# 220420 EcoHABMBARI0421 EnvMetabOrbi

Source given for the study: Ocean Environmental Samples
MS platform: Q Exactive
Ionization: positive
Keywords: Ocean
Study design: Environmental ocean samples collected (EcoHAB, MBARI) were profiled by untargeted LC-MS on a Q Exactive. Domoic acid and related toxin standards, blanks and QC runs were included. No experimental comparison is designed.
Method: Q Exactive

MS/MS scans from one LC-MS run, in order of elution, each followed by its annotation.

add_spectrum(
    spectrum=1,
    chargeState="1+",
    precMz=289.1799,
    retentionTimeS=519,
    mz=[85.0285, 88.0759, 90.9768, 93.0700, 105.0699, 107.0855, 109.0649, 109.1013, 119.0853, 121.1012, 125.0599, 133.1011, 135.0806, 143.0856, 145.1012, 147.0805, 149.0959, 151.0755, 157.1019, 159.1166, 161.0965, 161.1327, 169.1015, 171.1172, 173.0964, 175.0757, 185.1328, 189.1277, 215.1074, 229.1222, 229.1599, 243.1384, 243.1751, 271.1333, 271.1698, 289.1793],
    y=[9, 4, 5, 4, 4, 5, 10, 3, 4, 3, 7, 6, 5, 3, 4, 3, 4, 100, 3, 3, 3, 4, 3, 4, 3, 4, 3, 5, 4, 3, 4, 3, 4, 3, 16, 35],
    ion=["C4H5O2+", "", "", "C7H9+", "", "C8H11+", "C7H9O+", "", "", "", "C7H9O2+", "C10H13+", "C9H11O+", "", "", "", "C10H13O+", "C9H11O2+", "", "", "", "", "", "", "", "C11H11O2+", "", "C13H17O+", "", "", "", "", "", "", "C18H23O2+ (loss of H2O)", "C18H25O3+ (precursor)"]
)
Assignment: The ion is C18H25O3+.

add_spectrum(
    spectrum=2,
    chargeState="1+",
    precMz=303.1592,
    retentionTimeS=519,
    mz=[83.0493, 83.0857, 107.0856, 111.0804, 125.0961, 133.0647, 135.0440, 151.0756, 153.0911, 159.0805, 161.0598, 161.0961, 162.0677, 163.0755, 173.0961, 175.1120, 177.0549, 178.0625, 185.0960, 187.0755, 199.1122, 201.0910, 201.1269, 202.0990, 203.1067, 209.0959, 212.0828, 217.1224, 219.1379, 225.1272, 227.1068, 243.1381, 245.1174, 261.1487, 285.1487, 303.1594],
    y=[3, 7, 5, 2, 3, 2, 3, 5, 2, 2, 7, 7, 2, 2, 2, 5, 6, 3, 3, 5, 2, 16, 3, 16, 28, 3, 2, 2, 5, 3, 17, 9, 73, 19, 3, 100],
    ion=["", "C6H11+", "C8H11+", "", "C8H13O+", "", "C8H7O2+", "C9H11O2+", "", "", "C10H9O2+", "C11H13O+", "", "", "", "C12H15O+", "C10H9O3+", "", "", "C12H11O2+", "", "C13H13O2+", "", "C13H14O2+•", "C13H15O2+", "C15H13O+ (loss of C3H10O3)", "", "", "C14H19O2+ (loss of C4H4O2)", "C16H17O+ (loss of C2H6O3)", "C15H15O2+ (loss of C3H8O2)", "C16H19O2+ (loss of C2H4O2)", "C15H17O3+ (loss of C3H6O)", "C16H21O3+ (loss of C2H2O)", "C18H21O3+ (loss of H2O)", "C18H23O4+ (precursor)"]
)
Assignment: The ion is C18H23O4+.

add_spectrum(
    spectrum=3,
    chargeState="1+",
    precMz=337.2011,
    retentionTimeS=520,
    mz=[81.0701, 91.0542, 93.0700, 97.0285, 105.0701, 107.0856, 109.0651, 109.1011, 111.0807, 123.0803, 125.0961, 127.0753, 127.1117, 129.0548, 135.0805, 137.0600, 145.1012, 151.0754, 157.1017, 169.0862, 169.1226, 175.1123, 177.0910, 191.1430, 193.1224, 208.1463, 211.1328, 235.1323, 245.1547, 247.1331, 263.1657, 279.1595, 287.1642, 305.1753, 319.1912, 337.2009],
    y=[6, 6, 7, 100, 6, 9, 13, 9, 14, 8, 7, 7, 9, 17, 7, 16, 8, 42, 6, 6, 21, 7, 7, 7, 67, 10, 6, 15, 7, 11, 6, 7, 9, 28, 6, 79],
    ion=["C6H9+", "C7H7+", "C7H9+", "C5H5O2+", "C8H9+", "C8H11+", "C7H9O+", "C8H13+", "C7H11O+", "C8H11O+", "C8H13O+", "C7H11O2+", "C8H15O+", "C6H9O3+", "C9H11O+", "C8H9O2+", "C11H13+", "C9H11O2+", "C12H13+", "C9H13O3+", "C10H17O2+", "C12H15O+", "C11H13O2+", "C13H19O+", "C12H17O2+", "C13H20O2+•", "C12H19O3+", "C14H19O3+", "C16H21O2+ (loss of C3H8O3)", "C15H19O3+ (loss of C4H10O2)", "", "C16H23O4+ (loss of C3H6O)", "C18H23O3+ (loss of CH6O2)", "C18H25O4+ (loss of CH4O)", "C19H27O4+ (loss of H2O)", "C19H29O5+ (precursor)"]
)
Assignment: The ion is C19H29O5+.

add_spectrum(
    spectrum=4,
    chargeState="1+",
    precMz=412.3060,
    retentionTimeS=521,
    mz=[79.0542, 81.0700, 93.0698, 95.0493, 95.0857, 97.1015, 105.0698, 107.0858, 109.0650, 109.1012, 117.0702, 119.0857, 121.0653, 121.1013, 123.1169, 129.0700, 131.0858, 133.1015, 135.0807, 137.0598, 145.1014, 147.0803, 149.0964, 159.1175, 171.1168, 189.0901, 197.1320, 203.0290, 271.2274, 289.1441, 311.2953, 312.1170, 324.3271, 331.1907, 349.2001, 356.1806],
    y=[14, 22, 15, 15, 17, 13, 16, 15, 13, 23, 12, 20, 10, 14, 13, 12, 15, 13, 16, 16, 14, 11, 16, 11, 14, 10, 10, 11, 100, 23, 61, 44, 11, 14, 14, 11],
    ion=["C6H7+", "C6H9+", "C7H9+", "C6H7O+", "C7H11+", "C7H13+", "C8H9+", "C8H11+", "C7H9O+", "C8H13+", "C9H9+", "C9H11+", "C8H9O+", "C9H13+", "C9H15+", "C10H9+", "C10H11+", "C10H13+", "C9H11O+", "C8H9O2+", "C11H13+", "C10H11O+", "C10H13O+", "C12H15+", "C13H15+", "", "C15H17+", "", "C16H31O3+", "", "C20H39O2+", "", "C21H42NO+ (loss of C2O4)", "", "", ""]
)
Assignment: C23H42NO5+; most likely C23H38O5 as [M+NH4]+. No structure assigned.
Possible structures for C23H38O5 [M+NH4]+ (probability): 0.17 Gemeprost, CCCCC(C)(C)C(O)C=CC1C(O)CC(=O)C1CCCCC=CC(=O)OC | 0.03 Butaprost (free acid), CCCC1(C(O)CC=CC2C(O)CC(=O)C2CCCCCCC(=O)O)CCC1 | 0.80 not listed

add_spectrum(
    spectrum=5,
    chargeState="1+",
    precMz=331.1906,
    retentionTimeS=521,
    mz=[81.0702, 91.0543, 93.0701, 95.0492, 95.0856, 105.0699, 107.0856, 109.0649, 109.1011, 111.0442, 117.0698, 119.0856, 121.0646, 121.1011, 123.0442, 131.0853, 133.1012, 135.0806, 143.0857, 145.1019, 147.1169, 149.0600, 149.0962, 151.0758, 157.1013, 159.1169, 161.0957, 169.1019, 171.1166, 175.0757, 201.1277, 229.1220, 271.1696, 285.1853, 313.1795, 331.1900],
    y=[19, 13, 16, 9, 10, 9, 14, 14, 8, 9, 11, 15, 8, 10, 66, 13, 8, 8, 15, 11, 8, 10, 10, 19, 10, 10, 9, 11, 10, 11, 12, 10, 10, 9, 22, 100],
    ion=["C6H9+", "C7H7+", "C7H9+", "C6H7O+", "C7H11+", "C8H9+", "C8H11+", "C7H9O+", "C8H13+", "C6H7O2+", "C9H9+", "C9H11+", "C8H9O+", "C9H13+", "C7H7O2+", "C10H11+", "C10H13+", "C9H11O+", "C11H11+", "C11H13+", "C11H15+", "C9H9O2+", "C10H13O+", "C9H11O2+", "C12H13+", "C12H15+", "C11H13O+", "C13H13+", "C13H15+", "C11H11O2+", "C14H17O+", "C15H17O2+", "C18H23O2+ (loss of C2H4O2)", "C19H25O2+ (loss of CH2O2)", "C20H25O3+ (loss of H2O)", "C20H27O4+ (precursor)"]
)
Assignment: The ion is C20H27O4+.

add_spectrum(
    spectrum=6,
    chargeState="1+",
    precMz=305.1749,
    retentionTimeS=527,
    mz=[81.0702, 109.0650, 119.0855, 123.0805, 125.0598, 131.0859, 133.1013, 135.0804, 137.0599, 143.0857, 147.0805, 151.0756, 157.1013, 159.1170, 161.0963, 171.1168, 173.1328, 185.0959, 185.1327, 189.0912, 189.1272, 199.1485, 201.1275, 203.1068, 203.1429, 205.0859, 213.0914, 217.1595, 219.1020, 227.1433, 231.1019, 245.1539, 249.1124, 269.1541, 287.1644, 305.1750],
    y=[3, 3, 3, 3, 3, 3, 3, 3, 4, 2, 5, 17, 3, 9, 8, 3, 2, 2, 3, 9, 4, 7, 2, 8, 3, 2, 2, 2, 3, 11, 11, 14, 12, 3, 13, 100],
    ion=["C6H9+", "C7H9O+", "C9H11+", "C8H11O+", "C7H9O2+", "C10H11+", "C10H13+", "C9H11O+", "C8H9O2+", "C11H11+", "C10H11O+", "C9H11O2+", "C12H13+", "C12H15+", "C11H13O+", "C13H15+", "C13H17+", "C13H13O+", "C14H17+", "C12H13O2+", "C13H17O+", "C15H19+", "C14H17O+", "C13H15O2+", "C14H19O+", "C12H13O3+", "", "C15H21O+ (loss of C3H4O3)", "C13H15O3+ (loss of C5H10O)", "C16H19O+ (loss of C2H6O3)", "C14H15O3+ (loss of C4H10O)", "C16H21O2+ (loss of C2H4O2)", "C14H17O4+ (loss of C4H8)", "C18H21O2+ (loss of 2 H2O)", "C18H23O3+ (loss of H2O)", "C18H25O4+ (precursor)"]
)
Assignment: The ion is C18H25O4+.

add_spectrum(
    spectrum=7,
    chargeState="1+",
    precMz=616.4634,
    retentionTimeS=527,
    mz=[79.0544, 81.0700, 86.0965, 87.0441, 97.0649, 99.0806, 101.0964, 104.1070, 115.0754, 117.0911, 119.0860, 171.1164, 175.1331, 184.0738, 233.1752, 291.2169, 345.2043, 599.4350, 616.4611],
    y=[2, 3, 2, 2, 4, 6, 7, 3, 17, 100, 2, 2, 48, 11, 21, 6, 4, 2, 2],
    ion=["", "", "", "", "C6H9O+", "C6H11O+", "C6H13O+", "", "C6H11O2+", "C6H13O2+", "", "", "C9H19O3+", "C9H12O4+•", "C12H25O4+", "C15H31O5+", "", "", "C30H66NO11+ (precursor)"]
)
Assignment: [M+NH4]+ of C30H62O11: PPG (10), CC(O)COC(C)COC(C)COC(C)COC(C)COC(C)COC(C)COC(C)COC(C)COC(C)CO, or an isomer much like it. Likely class: Organooxygen compounds.
Possible structures for C30H62O11 [M+NH4]+ (probability): 0.47 PPG (10), CC(O)COC(C)COC(C)COC(C)COC(C)COC(C)COC(C)COC(C)COC(C)COC(C)CO | 0.10 CC(O)COC(C)COC(C)COC(C)COC(C)COCC(C)OCC(C)OCC(C)OCC(C)OCC(C)O | 0.43 not listed

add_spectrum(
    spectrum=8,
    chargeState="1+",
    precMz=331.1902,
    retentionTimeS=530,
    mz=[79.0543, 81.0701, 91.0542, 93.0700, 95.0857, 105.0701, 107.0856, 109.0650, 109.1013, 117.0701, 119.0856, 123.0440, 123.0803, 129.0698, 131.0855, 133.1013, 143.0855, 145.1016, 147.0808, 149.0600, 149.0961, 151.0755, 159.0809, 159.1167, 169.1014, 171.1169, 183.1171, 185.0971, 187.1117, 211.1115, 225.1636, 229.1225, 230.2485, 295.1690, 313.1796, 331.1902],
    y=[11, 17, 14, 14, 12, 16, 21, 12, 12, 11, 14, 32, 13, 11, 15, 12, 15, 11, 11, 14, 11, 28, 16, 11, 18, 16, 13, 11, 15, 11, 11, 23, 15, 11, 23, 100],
    ion=["C6H7+", "C6H9+", "C7H7+", "C7H9+", "C7H11+", "C8H9+", "C8H11+", "C7H9O+", "C8H13+", "C9H9+", "C9H11+", "C7H7O2+", "C8H11O+", "C10H9+", "C10H11+", "C10H13+", "C11H11+", "C11H13+", "C10H11O+", "C9H9O2+", "C10H13O+", "C9H11O2+", "C11H11O+", "C12H15+", "C13H13+", "C13H15+", "C14H15+", "C13H13O+", "C13H15O+", "C15H15O+", "C17H21+", "C15H17O2+", "", "C20H23O2+ (loss of 2 H2O)", "C20H25O3+ (loss of H2O)", "C20H27O4+ (precursor)"]
)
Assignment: The ion is C20H27O4+.

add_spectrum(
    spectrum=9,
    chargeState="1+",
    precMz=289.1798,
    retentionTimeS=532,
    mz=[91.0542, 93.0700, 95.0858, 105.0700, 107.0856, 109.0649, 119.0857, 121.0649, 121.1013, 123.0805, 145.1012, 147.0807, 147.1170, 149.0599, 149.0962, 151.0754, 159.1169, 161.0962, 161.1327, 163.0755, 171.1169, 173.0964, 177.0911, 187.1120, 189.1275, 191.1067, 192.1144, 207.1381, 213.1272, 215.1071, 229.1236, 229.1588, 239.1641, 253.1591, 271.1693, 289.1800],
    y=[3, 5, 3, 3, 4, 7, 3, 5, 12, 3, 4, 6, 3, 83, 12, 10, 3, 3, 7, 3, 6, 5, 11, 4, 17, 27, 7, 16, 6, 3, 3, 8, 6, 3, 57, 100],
    ion=["", "C7H9+", "", "", "C8H11+", "C7H9O+", "", "C8H9O+", "C9H13+", "", "C11H13+", "C10H11O+", "", "C9H9O2+", "C10H13O+", "C9H11O2+", "", "", "C12H17+", "", "C13H15+", "C12H13O+", "C11H13O2+", "C13H15O+", "C13H17O+", "C12H15O2+ (loss of C6H10O)", "", "C13H19O2+ (loss of C5H6O)", "C15H17O+ (loss of C3H8O2)", "", "", "C16H21O+ (loss of C2H4O2)", "C14H23O3+ (loss of C4H2)", "", "C18H23O2+ (loss of H2O)", "C18H25O3+ (precursor)"]
)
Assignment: The ion is C18H25O3+.

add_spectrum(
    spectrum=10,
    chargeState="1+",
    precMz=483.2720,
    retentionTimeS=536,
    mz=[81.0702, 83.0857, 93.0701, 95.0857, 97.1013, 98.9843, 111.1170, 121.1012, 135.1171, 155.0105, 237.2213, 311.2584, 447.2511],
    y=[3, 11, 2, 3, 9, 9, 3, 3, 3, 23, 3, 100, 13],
    ion=["", "C6H11+", "", "", "C7H13+", "H4O4P+", "", "", "", "C3H8O5P+", "", "C19H35O3+", "C22H40O7P+ (loss of 2 H2O)"]
)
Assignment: C22H44O9P+; most likely C22H43O9P as [M+H]+. No structure assigned. Likely class: Glycerophospholipids.

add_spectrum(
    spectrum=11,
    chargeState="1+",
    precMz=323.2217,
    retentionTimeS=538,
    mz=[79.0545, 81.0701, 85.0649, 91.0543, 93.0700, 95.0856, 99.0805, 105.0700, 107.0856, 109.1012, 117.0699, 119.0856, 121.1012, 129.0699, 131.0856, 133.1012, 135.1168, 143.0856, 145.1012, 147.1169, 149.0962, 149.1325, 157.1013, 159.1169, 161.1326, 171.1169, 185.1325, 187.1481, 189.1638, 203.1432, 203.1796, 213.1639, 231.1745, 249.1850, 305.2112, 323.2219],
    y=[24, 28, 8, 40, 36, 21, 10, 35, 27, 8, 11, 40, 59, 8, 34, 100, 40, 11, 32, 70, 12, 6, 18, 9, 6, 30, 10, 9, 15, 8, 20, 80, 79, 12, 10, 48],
    ion=["C6H7+", "C6H9+", "C5H9O+", "C7H7+", "C7H9+", "C7H11+", "C6H11O+", "C8H9+", "C8H11+", "C8H13+", "C9H9+", "C9H11+", "C9H13+", "C10H9+", "C10H11+", "C10H13+", "C10H15+", "C11H11+", "C11H13+", "C11H15+", "C10H13O+", "C11H17+", "C12H13+", "C12H15+", "C12H17+", "C13H15+", "", "C14H19+", "C14H21+", "C14H19O+", "C15H23+", "C16H21+", "C16H23O+ (loss of C3H8O3)", "C16H25O2+ (loss of C3H6O2)", "C19H29O3+ (loss of H2O)", "C19H31O4+ (precursor)"]
)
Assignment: The ion is C19H31O4+.

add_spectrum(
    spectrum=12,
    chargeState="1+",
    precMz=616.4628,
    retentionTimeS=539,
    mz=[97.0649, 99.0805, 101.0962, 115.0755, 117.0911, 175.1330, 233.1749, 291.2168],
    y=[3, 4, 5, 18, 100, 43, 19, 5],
    ion=["", "C6H11O+", "C6H13O+", "C6H11O2+", "C6H13O2+", "C9H19O3+", "C12H25O4+", "C15H31O5+"]
)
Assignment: [M+NH4]+ of C30H62O11: PPG (10), CC(O)COC(C)COC(C)COC(C)COC(C)COC(C)COC(C)COC(C)COC(C)COC(C)CO, or an isomer much like it. Likely class: Organooxygen compounds.
Possible structures for C30H62O11 [M+NH4]+ (probability): 0.48 PPG (10), CC(O)COC(C)COC(C)COC(C)COC(C)COC(C)COC(C)COC(C)COC(C)COC(C)CO | 0.10 CC(O)COC(C)COC(C)COC(C)COC(C)COCC(C)OCC(C)OCC(C)OCC(C)OCC(C)O | 0.42 not listed

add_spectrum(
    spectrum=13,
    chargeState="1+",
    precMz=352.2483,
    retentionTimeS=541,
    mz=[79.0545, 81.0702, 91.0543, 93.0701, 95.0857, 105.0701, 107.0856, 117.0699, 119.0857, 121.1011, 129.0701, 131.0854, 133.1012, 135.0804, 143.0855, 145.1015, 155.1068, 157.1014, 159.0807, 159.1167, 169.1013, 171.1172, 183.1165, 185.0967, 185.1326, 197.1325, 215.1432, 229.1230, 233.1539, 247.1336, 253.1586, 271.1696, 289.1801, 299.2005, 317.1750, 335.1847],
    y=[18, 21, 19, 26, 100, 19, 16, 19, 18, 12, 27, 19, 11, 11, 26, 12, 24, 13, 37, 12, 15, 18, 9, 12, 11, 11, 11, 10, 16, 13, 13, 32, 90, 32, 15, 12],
    ion=["C6H7+", "C6H9+", "C7H7+", "C7H9+", "C7H11+", "C8H9+", "C8H11+", "C9H9+", "C9H11+", "C9H13+", "C10H9+", "C10H11+", "C10H13+", "C9H11O+", "C11H11+", "C11H13+", "C9H15O2+", "C12H13+", "C11H11O+", "C12H15+", "C13H13+", "C13H15+", "C14H15+", "C13H13O+", "C14H17+", "", "", "", "C15H21O2+", "", "C18H21O+ (loss of C2H13NO3)", "C18H23O2+ (loss of C2H11NO2)", "C18H25O3+ (loss of C2H9NO)", "C20H27O2+ (loss of 2 H2O + NH3)", "", ""]
)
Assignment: C20H34NO4+; most likely C20H30O4 as [M+NH4]+. No structure assigned.

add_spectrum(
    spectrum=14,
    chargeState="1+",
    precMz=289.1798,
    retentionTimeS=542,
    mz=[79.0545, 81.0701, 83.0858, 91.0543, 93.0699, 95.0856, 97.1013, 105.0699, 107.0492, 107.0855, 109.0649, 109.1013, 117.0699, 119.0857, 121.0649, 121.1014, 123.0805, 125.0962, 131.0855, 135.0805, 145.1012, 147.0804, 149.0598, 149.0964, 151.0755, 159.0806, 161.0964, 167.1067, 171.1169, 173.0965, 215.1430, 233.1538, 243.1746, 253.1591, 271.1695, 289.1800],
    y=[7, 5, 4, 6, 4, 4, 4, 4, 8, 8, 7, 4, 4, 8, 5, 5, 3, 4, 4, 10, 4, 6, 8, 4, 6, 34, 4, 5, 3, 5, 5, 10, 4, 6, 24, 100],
    ion=["C6H7+", "C6H9+", "C6H11+", "C7H7+", "C7H9+", "C7H11+", "C7H13+", "C8H9+", "C7H7O+", "C8H11+", "C7H9O+", "C8H13+", "C9H9+", "C9H11+", "C8H9O+", "C9H13+", "C8H11O+", "C8H13O+", "C10H11+", "C9H11O+", "C11H13+", "C10H11O+", "C9H9O2+", "C10H13O+", "C9H11O2+", "C11H11O+", "C11H13O+", "C10H15O2+", "C13H15+", "C12H13O+", "C15H19O+ (loss of C3H6O2)", "C15H21O2+ (loss of C3H4O)", "C17H23O+ (loss of CH2O2)", "C18H21O+ (loss of 2 H2O)", "C18H23O2+ (loss of H2O)", "C18H25O3+ (precursor)"]
)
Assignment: The ion is C18H25O3+. May be an in-source fragment. Possibly an in-source product of 13.

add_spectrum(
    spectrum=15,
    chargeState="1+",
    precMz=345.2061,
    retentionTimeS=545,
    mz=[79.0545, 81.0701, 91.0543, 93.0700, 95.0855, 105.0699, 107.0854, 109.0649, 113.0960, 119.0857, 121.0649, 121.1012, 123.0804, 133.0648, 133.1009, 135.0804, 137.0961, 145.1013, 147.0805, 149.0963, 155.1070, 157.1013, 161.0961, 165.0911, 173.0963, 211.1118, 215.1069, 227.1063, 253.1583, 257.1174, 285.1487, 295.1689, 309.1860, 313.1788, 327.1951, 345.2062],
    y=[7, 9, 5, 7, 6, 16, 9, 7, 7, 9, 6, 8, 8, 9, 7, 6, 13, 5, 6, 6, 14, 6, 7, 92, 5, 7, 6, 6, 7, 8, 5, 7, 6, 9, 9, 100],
    ion=["C6H7+", "C6H9+", "C7H7+", "C7H9+", "C7H11+", "C8H9+", "C8H11+", "C7H9O+", "C7H13O+", "C9H11+", "C8H9O+", "C9H13+", "C8H11O+", "C9H9O+", "C10H13+", "C9H11O+", "C9H13O+", "C11H13+", "C10H11O+", "C10H13O+", "C9H15O2+", "C12H13+", "C11H13O+", "C10H13O2+", "C12H13O+", "C15H15O+", "C14H15O2+", "C15H15O2+", "C18H21O+ (loss of C3H8O3)", "C16H17O3+ (loss of C5H12O)", "C18H21O3+ (loss of C3H8O)", "C20H23O2+ (loss of CH6O2)", "C21H25O2+ (loss of 2 H2O)", "", "C21H27O3+ (loss of H2O)", "C21H29O4+ (precursor)"]
)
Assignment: The ion is C21H29O4+.

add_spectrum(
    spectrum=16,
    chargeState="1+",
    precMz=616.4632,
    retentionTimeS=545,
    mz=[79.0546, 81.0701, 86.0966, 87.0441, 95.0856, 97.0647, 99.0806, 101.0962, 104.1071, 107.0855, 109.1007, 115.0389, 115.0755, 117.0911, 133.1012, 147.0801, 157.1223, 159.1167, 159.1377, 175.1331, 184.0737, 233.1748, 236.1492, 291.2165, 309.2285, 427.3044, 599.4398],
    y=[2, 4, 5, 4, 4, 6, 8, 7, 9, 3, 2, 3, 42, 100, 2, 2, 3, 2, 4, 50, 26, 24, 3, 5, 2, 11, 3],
    ion=["", "", "", "", "C7H11+", "C6H9O+", "C6H11O+", "C6H13O+", "", "", "", "", "C6H11O2+", "C6H13O2+", "", "", "", "", "C9H19O2+", "C9H19O3+", "C9H12O4+•", "C12H25O4+", "", "C15H31O5+", "", "", ""]
)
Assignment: [M+NH4]+ of C30H62O11: PPG (10), CC(O)COC(C)COC(C)COC(C)COC(C)COC(C)COC(C)COC(C)COC(C)COC(C)CO, or an isomer much like it. Likely class: Organooxygen compounds.
Possible structures for C30H62O11 [M+NH4]+ (probability): 0.46 PPG (10), CC(O)COC(C)COC(C)COC(C)COC(C)COC(C)COC(C)COC(C)COC(C)COC(C)CO | 0.10 CC(O)COC(C)COC(C)COC(C)COC(C)COCC(C)OCC(C)OCC(C)OCC(C)OCC(C)O | 0.44 not listed

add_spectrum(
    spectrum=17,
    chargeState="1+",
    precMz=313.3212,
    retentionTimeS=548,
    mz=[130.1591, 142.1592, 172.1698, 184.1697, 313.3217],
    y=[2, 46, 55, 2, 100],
    ion=["", "C9H20N+", "C10H22NO+", "", "C19H41N2O+ (precursor)"]
)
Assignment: C19H41N2O+; most likely C19H40N2O as [M+H]+. No structure assigned. Likely class: Carboxylic acids and derivatives.
Possible structures for C19H40N2O [M+H]+ (probability): 0.10 CCCCCCCCNCCC(=O)NCCCCCCCC (in silico) | 0.90 not listed

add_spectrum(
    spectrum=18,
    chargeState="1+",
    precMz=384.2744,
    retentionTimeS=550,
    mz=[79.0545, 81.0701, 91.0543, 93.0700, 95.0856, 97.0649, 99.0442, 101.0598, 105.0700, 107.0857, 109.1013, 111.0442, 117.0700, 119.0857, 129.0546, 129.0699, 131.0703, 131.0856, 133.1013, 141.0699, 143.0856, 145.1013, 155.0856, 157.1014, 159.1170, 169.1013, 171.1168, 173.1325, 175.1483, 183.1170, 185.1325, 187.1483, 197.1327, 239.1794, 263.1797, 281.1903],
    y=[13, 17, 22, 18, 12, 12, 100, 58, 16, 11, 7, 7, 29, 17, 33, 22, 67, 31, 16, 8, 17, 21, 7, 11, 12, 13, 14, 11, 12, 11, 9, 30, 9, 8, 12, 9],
    ion=["C6H7+", "C6H9+", "C7H7+", "C7H9+", "C7H11+", "C6H9O+", "C5H7O2+", "C5H9O2+", "C8H9+", "C8H11+", "C8H13+", "C6H7O2+", "C9H9+", "C9H11+", "C6H9O3+", "C10H9+", "C6H11O3+", "C10H11+", "C10H13+", "C11H9+", "C11H11+", "C11H13+", "C12H11+", "C12H13+", "C12H15+", "C13H13+", "C13H15+", "C13H17+", "C13H19+", "C14H15+", "C14H17+", "C14H19+", "C15H17+", "C18H23+", "", "C20H25O+"]
)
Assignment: The ion is C21H38NO5+.
